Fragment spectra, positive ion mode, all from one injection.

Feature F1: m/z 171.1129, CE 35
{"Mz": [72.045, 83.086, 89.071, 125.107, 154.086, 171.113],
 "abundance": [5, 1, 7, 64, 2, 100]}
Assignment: Ion C8H15N2O2+, likely [M+H]+ of C8H14N2O2; structure open. Likely class: Carboxylic acids and derivatives. (p = 0.85). tR 0.0 min.
Peak assignments: 171.113: C8H15N2O2+ (precursor); 125.107: C7H13N2+ (CH2O2 lost); 89.071: C3H9N2O+ (C5H6O lost); 72.045: C3H6NO+ (C5H9NO lost)

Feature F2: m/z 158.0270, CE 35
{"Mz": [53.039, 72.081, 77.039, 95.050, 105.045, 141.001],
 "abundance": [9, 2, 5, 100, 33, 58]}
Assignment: [M+H]+ of Benzenesulfonamide (C6H7NO2S); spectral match. N=S(=O)(O)c1ccccc1 Stereochemistry is not determined. tR 0.1 min.
Peak assignments: 141.001: C6H5O2S+ (NH3 lost); 95.050: C6H7O+ (HNOS lost); 77.039: C6H5+ phenyl; 53.039: C4H5+ (C2H3NO2S lost)

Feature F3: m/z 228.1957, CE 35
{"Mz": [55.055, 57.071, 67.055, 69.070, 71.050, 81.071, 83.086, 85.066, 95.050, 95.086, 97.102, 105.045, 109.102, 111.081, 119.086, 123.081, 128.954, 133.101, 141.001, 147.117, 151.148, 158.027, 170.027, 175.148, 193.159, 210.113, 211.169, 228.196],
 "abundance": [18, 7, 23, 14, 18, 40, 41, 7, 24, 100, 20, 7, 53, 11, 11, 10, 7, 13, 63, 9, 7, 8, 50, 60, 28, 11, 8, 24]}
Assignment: Composition C13H26NO2+; not identified further. (p = 1.00). tR 0.1 min.
Peak assignments: 228.196: C13H26NO2+ (precursor); 211.169: C13H23O2+ (NH3 lost); 193.159: C13H21O+ (H2O + NH3 lost); 175.148: C13H19+ (2 H2O + NH3 lost); 151.148: C11H19+ (C2H7NO2 lost); 147.117: C11H15+ (C2H11NO2 lost); 133.101: C10H13+ (C3H13NO2 lost); 123.081: C8H11O+ (C5H15NO lost); 119.086: C9H11+ (C4H15NO2 lost); 111.081: C7H11O+ (C6H15NO lost); 109.102: C8H13+ (C5H13NO2 lost); 97.102: C7H13+ (C6H13NO2 lost); 95.086: C7H11+ (C6H15NO2 lost); 95.050: C6H7O+ (C7H19NO lost); 85.066: C5H9O+ (C8H17NO lost); 83.086: C6H11+ (C7H15NO2 lost); 81.071: C6H9+ (C7H17NO2 lost); 71.050: C4H7O+ (C9H19NO lost); 69.070: C5H9+ (C8H17NO2 lost); 67.055: C5H7+ (C8H19NO2 lost); 57.071: C4H9+ (C9H17NO2 lost); 55.055: C4H7+ (C9H19NO2 lost)

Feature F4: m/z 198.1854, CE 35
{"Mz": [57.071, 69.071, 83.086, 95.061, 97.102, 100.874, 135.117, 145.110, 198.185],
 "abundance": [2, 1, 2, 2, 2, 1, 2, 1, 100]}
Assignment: Composition C12H24NO+; not identified further. (p = 1.00). tR 0.1 min.
Peak assignments: 198.185: C12H24NO+ (precursor); 135.117: C10H15+ (C2H9NO lost); 97.102: C7H13+ (C5H11NO lost); 83.086: C6H11+ (C6H13NO lost); 69.071: C5H9+ (C7H15NO lost); 57.071: C4H9+ (C8H15NO lost)

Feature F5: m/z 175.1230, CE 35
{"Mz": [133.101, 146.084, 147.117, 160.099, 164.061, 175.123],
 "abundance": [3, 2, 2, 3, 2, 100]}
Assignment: Composition C11H15N2+; not identified further. (p = 0.95). tR 0.2 min.
Peak assignments: 175.123: C11H15N2+ (precursor); 160.099: C10H12N2+•; 146.084: C9H10N2+•; 133.101: C10H13+ (CH2N2 lost)
Ranked candidates for C11H14N2 [M+H]+: 11% 3-ethyl-1-methylindol-2-amine, CCc1c(N)n(C)c2ccccc12; 4% 7-ethyl-N-methyl-1H-indol-4-amine, CCc1ccc(NC)c2cc[nH]c12; 85% not listed

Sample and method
Instrument: Q Exactive
Method: HILIC positive mode DDA
Time: 0 hours
Material: marine particulate matter on filter
Setting: Puget Sound seawater, 8 m depth, summer
Latitude and longitude as deposited: 48.15 N, 123.01 W
Dose: 90 nM
Treatment: 13C7,15N-labelled homarine
Title: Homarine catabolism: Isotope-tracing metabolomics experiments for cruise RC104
